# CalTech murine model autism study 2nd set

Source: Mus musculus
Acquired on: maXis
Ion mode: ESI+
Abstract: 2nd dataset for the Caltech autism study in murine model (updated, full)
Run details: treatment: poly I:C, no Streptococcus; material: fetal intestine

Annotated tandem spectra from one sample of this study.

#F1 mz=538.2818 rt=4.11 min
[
538.278 ... 1.00 = precursor
536.233 ... 0.12
521.264 ... 0.06
520.270 ... 0.24 = C26H43NNaO6S+ (H2O lost)
503.274 ... 0.08
502.259 ... 0.23
500.214 ... 0.08
485.252 ... 0.08
484.248 ... 0.20
462.264 ... 0.14 = C24H41NNaO4S+ (C2H4O3 lost)
413.266 ... 0.15 = C24H38NaO4+ (C2H7NO3S lost)
395.256 ... 0.12
359.237 ... 0.07
148.004 ... 0.32
]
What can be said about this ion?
Tentative: Taurocholic acid (C26H45NO7S, [M+Na]+), CC(CCC(=O)NCCS(=O)(=O)O)C1CCC2C3C(O)CC4CC(O)CCC4(C)C3CC(O)C12C, or a close isomer. Alternative with the same formula: (((3a,7a,14a)-3,7,14-trihydroxy-24-oxocholan-24-yl)amino)ethanesulfonic acid (CC(CCC(=O)NCCS(=O)(=O)O)C1CCC2(O)C3C(O)CC4CC(O)CCC4(C)C3CCC12C).

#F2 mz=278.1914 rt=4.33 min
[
278.191 ... 1.00 = precursor
234.139 ... 0.05
233.134 ... 0.18 = C18H17+ (C2H7N lost)
218.109 ... 0.05 = C17H14+•
205.104 ... 0.05
204.093 ... 0.03 = C16H12+•
203.085 ... 0.04
191.086 ... 0.09 = C15H11+ (C5H13N lost)
179.085 ... 0.04 = C14H11+ (C6H13N lost)
178.079 ... 0.03 = C14H10+•
155.088 ... 0.04
117.070 ... 0.08 = C9H9+ (C11H15N lost)
105.069 ... 0.06 = C8H9+ (C12H15N lost)
91.054 ... 0.06 = C7H7+ (C13H17N lost)
]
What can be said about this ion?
The ion is C20H24N+. Confidence 1.00.

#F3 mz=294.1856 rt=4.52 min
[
294.186 ... 1.00 = precursor
271.126 ... 0.06
233.132 ... 0.94 = C18H17+ (C2H7NO lost)
218.115 ... 0.23
215.978 ... 0.07
206.099 ... 0.06
203.088 ... 0.07
191.087 ... 0.11
178.076 ... 0.11
165.073 ... 0.06
129.072 ... 0.11
117.072 ... 0.11
105.071 ... 0.07
91.055 ... 0.26 = C7H7+
]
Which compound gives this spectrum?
The ion is C20H24NO+. Confidence 0.99.

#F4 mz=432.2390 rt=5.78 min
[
416.226 ... 0.12
415.212 ... 0.65 = C24H31O6+ (NH3 lost)
371.069 ... 0.12
365.983 ... 0.12
343.127 ... 0.11
297.150 ... 0.11 = C19H21O3+ (C5H13NO3 lost)
255.212 ... 0.10 = C19H27+ (C5H7NO6 lost)
247.878 ... 0.10
239.997 ... 0.13
197.129 ... 0.12
135.082 ... 0.52
133.064 ... 0.33 = C9H9O+
120.077 ... 0.10
119.086 ... 1.00 = C9H11+
]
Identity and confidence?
The ion is C24H34NO6+. Confidence 0.93.

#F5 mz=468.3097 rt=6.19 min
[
468.310 ... 0.58 = precursor
185.076 ... 0.05
184.074 ... 1.00 = C5H15NO4P+
125.001 ... 0.04
]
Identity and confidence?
Lipid: LPC 14:0 (C22H46NO7P, [M+H]+).

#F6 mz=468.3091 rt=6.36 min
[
468.310 ... 1.00 = precursor
450.299 ... 0.04 = C22H45NO6P+ (H2O lost)
285.242 ... 0.03 = C17H33O3+ (C5H14NO4P lost)
258.108 ... 0.02
185.075 ... 0.03
184.074 ... 0.39 = C5H15NO4P+
125.000 ... 0.04 = C2H6O4P+
104.107 ... 0.14 = C5H14NO+
86.097 ... 0.03 = C5H12N+
]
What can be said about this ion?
lysophosphatidylcholine; LPC 14:0; C22H46NO7P; [M+H]+. The spectrum gives chain length, not branching or attachment site.

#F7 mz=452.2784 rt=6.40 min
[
452.282 ... 0.12 = precursor
312.265 ... 0.11
311.260 ... 1.00 = C19H35O3+ (C2H8NO4P lost)
]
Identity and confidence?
Fragments are those of a lysophosphatidylethanolamine. Mass fits LPE 16:1, C21H42NO7P, as [M+H]+. Double-bond position and branching are not determined.

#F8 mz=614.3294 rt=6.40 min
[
597.319 ... 0.20
596.321 ... 0.44 = C36H40F2N5O+ (H2O lost)
578.303 ... 0.25
566.220 ... 0.17
563.491 ... 0.21
531.288 ... 0.16 = C35H37N3O2+•
530.291 ... 0.88 = C34H36N5O+ (C2H6F2O lost)
363.243 ... 0.18 = C24H31N2O+
312.256 ... 0.48 = C16H31FN5+
311.256 ... 1.00 = C20H33F2+
294.078 ... 0.19
188.094 ... 0.58
143.049 ... 0.21 = C10H7O+
130.055 ... 0.20
]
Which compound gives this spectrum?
Formula C36H41F2N5O2 ([M+H]+), rings plus double bonds: 18. No structure assigned.

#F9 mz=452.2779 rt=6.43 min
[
452.276 ... 0.11 = precursor
312.263 ... 0.15
311.258 ... 1.00 = C19H35O3+ (C2H8NO4P lost)
296.321 ... 0.03
251.169 ... 0.03
121.102 ... 0.07 = C9H13+
83.085 ... 0.05 = C6H11+
]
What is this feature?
Fragments are those of a lysophosphatidylethanolamine. Mass fits LPE 16:1, C21H42NO7P, as [M+H]+. The chain is known only by its carbons and double bonds.

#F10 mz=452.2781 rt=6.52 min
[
452.277 ... 1.00 = precursor
435.268 ... 0.07
434.269 ... 0.29 = C21H41NO6P+ (H2O lost)
391.223 ... 0.05
368.994 ... 0.05
364.215 ... 0.03
312.253 ... 0.08 = C18H34NO3+ (C3H9O4P lost)
311.260 ... 0.82 = C19H35O3+ (C2H8NO4P lost)
281.266 ... 0.04
280.261 ... 0.07
216.067 ... 0.04
216.036 ... 0.03
142.027 ... 0.06 = C2H9NO4P+
138.141 ... 0.03
]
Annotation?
LPE 16:1, C21H42NO7P, [M+H]+; lysophosphatidylethanolamine by its class-specific fragments. Double-bond position and branching are not determined.

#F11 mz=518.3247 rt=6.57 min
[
518.325 ... 1.00 = precursor
516.308 ... 0.05
492.254 ... 0.02
468.735 ... 0.02
446.203 ... 0.03
418.905 ... 0.02
280.003 ... 0.02
258.111 ... 0.02
185.080 ... 0.07
184.075 ... 0.62 = C5H15NO4P+
176.886 ... 0.03
142.080 ... 0.02
125.001 ... 0.03 = C2H6O4P+
104.108 ... 0.28 = C5H14NO+
]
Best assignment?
[M+H]+ of LPC 18:3, C26H48NO7P (rule-based lipid annotation).

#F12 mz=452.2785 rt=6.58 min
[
452.278 ... 1.00 = precursor
435.277 ... 0.05
434.267 ... 0.26 = C21H41NO6P+ (H2O lost)
391.224 ... 0.08 = C19H36O6P+ (C2H7NO lost)
312.263 ... 0.17
311.259 ... 0.96 = C19H35O3+ (C2H8NO4P lost)
280.265 ... 0.09 = C18H34NO+ (C3H9O6P lost)
216.064 ... 0.04 = C5H15NO6P+
]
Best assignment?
[M+H]+ of LPE 16:1, C21H42NO7P (rule-based lipid annotation). Double-bond position and branching are not determined.

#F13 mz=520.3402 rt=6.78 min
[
520.341 ... 0.76 = precursor
185.074 ... 0.04
184.075 ... 1.00 = C5H15NO4P+
125.000 ... 0.05 = C2H6O4P+
]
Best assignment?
Level 3: LPC 18:2 | C26H50NO7P | [M+H]+. Double-bond position and branching are not determined.

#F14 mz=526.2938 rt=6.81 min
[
526.291 ... 0.34 = precursor
524.362 ... 0.03
524.266 ... 0.07
523.348 ... 0.07
386.278 ... 0.26
385.276 ... 1.00 = C25H37O3+ (C2H8NO4P lost)
385.197 ... 0.07
338.274 ... 0.03
321.255 ... 0.03
184.076 ... 0.08 = C12H10NO+
159.112 ... 0.03
136.917 ... 0.03
109.102 ... 0.03
93.068 ... 0.04
]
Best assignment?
The ion is C27H45NO7P+. Confidence 0.98.

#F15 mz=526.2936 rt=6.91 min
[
526.293 ... 1.00 = precursor
524.278 ... 0.10
508.282 ... 0.19 = C27H43NO6P+ (H2O lost)
482.234 ... 0.05
481.235 ... 0.13 = C25H38O7P+ (C2H7N lost)
386.278 ... 0.09
385.274 ... 0.38 = C25H37O3+ (C2H8NO4P lost)
355.271 ... 0.03
354.280 ... 0.06 = C24H36NO+ (C3H9O6P lost)
216.063 ... 0.03 = C5H15NO6P+
198.054 ... 0.03 = C12H8NO2+
155.011 ... 0.03 = C3H8O5P+
133.103 ... 0.06
121.102 ... 0.03 = C9H13+
]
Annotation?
lysophosphatidylethanolamine; LPE 22:6; C27H44NO7P; [M+H]+.

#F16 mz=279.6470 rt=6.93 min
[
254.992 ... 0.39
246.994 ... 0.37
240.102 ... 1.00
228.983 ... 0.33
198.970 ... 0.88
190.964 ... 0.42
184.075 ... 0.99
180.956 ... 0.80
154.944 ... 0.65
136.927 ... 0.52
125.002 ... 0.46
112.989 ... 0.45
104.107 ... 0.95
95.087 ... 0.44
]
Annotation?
Unknown.

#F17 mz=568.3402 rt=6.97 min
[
568.340 ... 1.00 = precursor
566.321 ... 0.13
550.330 ... 0.04 = C30H49NO6P+ (H2O lost)
508.251 ... 0.02
507.250 ... 0.08
258.109 ... 0.03
185.076 ... 0.04
184.074 ... 0.78 = C5H15NO4P+
125.000 ... 0.07 = C2H6O4P+
104.107 ... 0.28 = C5H14NO+
86.096 ... 0.05 = C5H12N+
]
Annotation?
[M+H]+ of LPC 22:6, C30H50NO7P (rule-based lipid annotation). Double-bond position and branching are not determined.

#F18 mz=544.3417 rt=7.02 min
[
544.340 ... 1.00 = precursor
542.329 ... 0.09
526.328 ... 0.06
507.499 ... 0.05
483.242 ... 0.03
482.264 ... 0.03
457.236 ... 0.03
395.484 ... 0.04
185.076 ... 0.08
184.074 ... 0.98 = C5H15NO4P+
125.001 ... 0.06 = C2H6O4P+
105.111 ... 0.03
104.107 ... 0.24 = C5H14NO+
86.098 ... 0.04
]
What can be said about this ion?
lysophosphatidylcholine; LPC 20:4; C28H50NO7P; [M+H]+.

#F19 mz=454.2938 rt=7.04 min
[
454.294 ... 0.11 = precursor
314.279 ... 0.16
313.275 ... 1.00 = C19H37O3+ (C2H8NO4P lost)
282.282 ... 0.04
]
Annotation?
Fragments are those of a lysophosphatidylethanolamine. Mass fits LPE 16:0, C21H44NO7P, as [M+H]+. The spectrum gives chain length, not branching or attachment site.

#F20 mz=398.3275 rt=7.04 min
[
398.329 ... 1.00 = precursor
388.908 ... 0.02
367.401 ... 0.02
343.115 ... 0.04
339.258 ... 0.02
337.201 ... 0.03
238.230 ... 0.05
237.228 ... 0.03
229.987 ... 0.02
210.935 ... 0.02
123.114 ... 0.02
104.107 ... 0.03 = C5H14NO+
85.029 ... 0.23 = C4H5O2+
83.085 ... 0.02 = C6H11+
]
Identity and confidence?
The ion is C23H44NO4+. Likely class: Fatty Acyls. Confidence 0.94.

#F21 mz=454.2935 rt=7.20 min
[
454.294 ... 1.00 = precursor
437.286 ... 0.05
436.281 ... 0.30 = C21H43NO6P+ (H2O lost)
393.241 ... 0.07 = C19H38O6P+ (C2H7NO lost)
314.278 ... 0.14
313.275 ... 1.00 = C19H37O3+ (C2H8NO4P lost)
282.280 ... 0.08 = C18H36NO+ (C3H9O6P lost)
216.062 ... 0.07
]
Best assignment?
LPE 16:0, C21H44NO7P, [M+H]+; lysophosphatidylethanolamine by its class-specific fragments.

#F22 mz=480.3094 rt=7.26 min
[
480.310 ... 0.11 = precursor
340.294 ... 0.19
339.290 ... 1.00 = C21H39O3+ (C2H8NO4P lost)
]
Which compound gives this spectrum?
LPE 18:1, C23H46NO7P, [M+H]+; lysophosphatidylethanolamine by its class-specific fragments.

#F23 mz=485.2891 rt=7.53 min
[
482.357 ... 0.05
467.277 ... 0.11
449.267 ... 0.10 = C22H42O7P+ (2 H2O lost)
314.277 ... 0.16
313.275 ... 1.00 = C19H37O3+ (C3H9O6P lost)
247.059 ... 0.03 = C6H16O8P+
155.013 ... 0.05
]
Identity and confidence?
Lipid LPG 16:0 (C22H45O9P, [M+H]+), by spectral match.

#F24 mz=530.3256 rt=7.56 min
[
530.325 ... 1.00 = precursor
527.378 ... 0.26
512.317 ... 0.08
437.207 ... 0.15
390.303 ... 0.10
389.305 ... 0.34 = C25H41O3+ (C2H8NO4P lost)
358.314 ... 0.19
313.975 ... 0.06
253.004 ... 0.07
216.065 ... 0.13
188.926 ... 0.06
184.030 ... 0.06 = C8H9O3P+•
145.101 ... 0.06 = C11H13+
81.071 ... 0.08
]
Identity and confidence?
Lipid: LPE 22:4 (C27H48NO7P, [M+H]+).

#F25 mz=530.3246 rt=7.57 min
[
530.323 ... 1.00 = precursor
528.372 ... 0.13
527.387 ... 0.12
512.321 ... 0.08
481.745 ... 0.08
437.201 ... 0.09
391.306 ... 0.04
390.311 ... 0.15
389.308 ... 0.50
358.312 ... 0.08 = C24H40NO+ (C3H9O6P lost)
214.986 ... 0.04
198.058 ... 0.07
179.087 ... 0.04 = C14H11+
134.073 ... 0.04
]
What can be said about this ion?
[M+H]+ of LPE 22:4, C27H48NO7P (rule-based lipid annotation).

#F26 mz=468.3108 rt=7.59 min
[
468.309 ... 1.00 = precursor
466.329 ... 0.47
450.301 ... 0.25
449.331 ... 0.06
448.317 ... 0.10
427.671 ... 0.06
423.295 ... 0.19
407.258 ... 0.09 = C20H40O6P+ (C2H7NO lost)
337.961 ... 0.08
328.286 ... 0.09 = C19H38NO3+ (C3H9O4P lost)
327.290 ... 0.75 = C20H39O3+ (C2H8NO4P lost)
314.275 ... 0.07
313.279 ... 0.27
140.068 ... 0.13
]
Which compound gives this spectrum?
LPE 17:0, C22H46NO7P, [M+H]+; lysophosphatidylethanolamine by its class-specific fragments.

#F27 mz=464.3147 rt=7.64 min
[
464.314 ... 1.00 = precursor
446.303 ... 0.03 = C23H45NO5P+ (H2O lost)
423.286 ... 0.01
421.271 ... 0.01
390.277 ... 0.03 = C20H41NO4P+ (C3H6O2 lost)
327.291 ... 0.02
311.314 ... 0.02
310.310 ... 0.07 = C20H40NO+ (C3H7O5P lost)
293.302 ... 0.03
292.301 ... 0.18 = C20H38N+ (C3H9O6P lost)
249.259 ... 0.01
173.023 ... 0.02
155.014 ... 0.03
142.027 ... 0.01
]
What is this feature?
Tentative: LPE O-18:2 (C23H46NO6P, [M+H]+).

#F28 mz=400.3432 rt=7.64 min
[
400.344 ... 1.00 = precursor
353.658 ... 0.02
348.093 ... 0.01
341.270 ... 0.08 = C20H37O4+ (C3H9N lost)
283.264 ... 0.02 = C18H35O2+ (C5H11NO2 lost)
239.238 ... 0.02 = C16H31O+ (C7H15NO3 lost)
202.836 ... 0.01
196.138 ... 0.01
184.073 ... 0.02
143.115 ... 0.02
139.158 ... 0.01
100.892 ... 0.01
86.031 ... 0.02
85.029 ... 0.21 = C4H5O2+
]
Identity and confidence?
The ion is C23H46NO4+. Confidence 0.99.

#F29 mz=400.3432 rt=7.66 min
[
400.342 ... 1.00 = precursor
341.267 ... 0.08
239.239 ... 0.02
184.077 ... 0.02
144.102 ... 0.03 = C7H14NO2+
109.090 ... 0.01
95.087 ... 0.02 = C7H11+
85.029 ... 0.30 = C4H5O2+
]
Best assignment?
CAR 16:0, C23H45NO4, [M+H]+; acylcarnitine by its class-specific fragments.

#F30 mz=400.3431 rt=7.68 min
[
400.343 ... 1.00 = precursor
342.271 ... 0.01
341.267 ... 0.02
184.070 ... 0.01
85.028 ... 0.18 = C4H5O2+
]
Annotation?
The ion is C23H46NO4+. Confidence 1.00.

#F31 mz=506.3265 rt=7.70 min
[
504.356 ... 0.04
488.328 ... 0.03
456.053 ... 0.03
445.262 ... 0.04
365.303 ... 0.12
327.290 ... 0.06 = C20H39O3+ (C5H10NO4P lost)
258.111 ... 0.05 = C8H21NO6P+
185.074 ... 0.04
184.074 ... 1.00 = C5H15NO4P+
126.002 ... 0.05
125.001 ... 0.25 = C2H6O4P+
105.108 ... 0.04
104.107 ... 0.58 = C5H14NO+
86.097 ... 0.04 = C5H12N+
]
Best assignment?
The ion is C25H49NO7P+. Confidence 0.99.

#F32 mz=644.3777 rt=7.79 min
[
644.375 ... 1.00 = precursor
626.368 ... 0.23 = C29H57NO11P+ (H2O lost)
608.356 ... 0.17 = C29H55NO10P+ (2 H2O lost)
561.343 ... 0.12
560.340 ... 0.29
542.328 ... 0.14
342.310 ... 0.29
341.305 ... 0.80 = C21H41O3+
294.075 ... 0.07 = C10H17NO7P+
206.098 ... 0.08
188.092 ... 0.40 = C8H14NO4+
152.071 ... 0.19 = C8H10NO2+
140.073 ... 0.08
122.061 ... 0.12 = C7H8NO+
]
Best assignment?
Likely formula C29H58NO12P ([M+H]+, ion C29H59NO12P+). Likely class: Glycerophospholipids. Confidence 0.93.
Possible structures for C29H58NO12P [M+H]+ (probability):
CCCCCCCCCCCCCCCCCC(=O)OCC(O)COP(=O)(O)OCCNCC1(O)OCC(O)C(O)C1O, p=0.18
CCCCCCCCCCCCCCCCCC(=O)OC(CO)COP(=O)(O)OCCNCC1(O)OCC(O)C(O)C1O, p=0.17
other, p=0.65

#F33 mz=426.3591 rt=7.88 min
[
426.358 ... 1.00 = precursor
424.431 ... 0.01
423.746 ... 0.01
376.260 ... 0.01
368.298 ... 0.01
367.283 ... 0.04
285.921 ... 0.01
230.928 ... 0.01
172.954 ... 0.01
145.103 ... 0.01
144.104 ... 0.03
107.084 ... 0.01
87.033 ... 0.01
85.029 ... 0.20 = C4H5O2+
]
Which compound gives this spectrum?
acylcarnitine; CAR 18:1; C25H47NO4; [M+H]+. Double-bond position and branching are not determined.
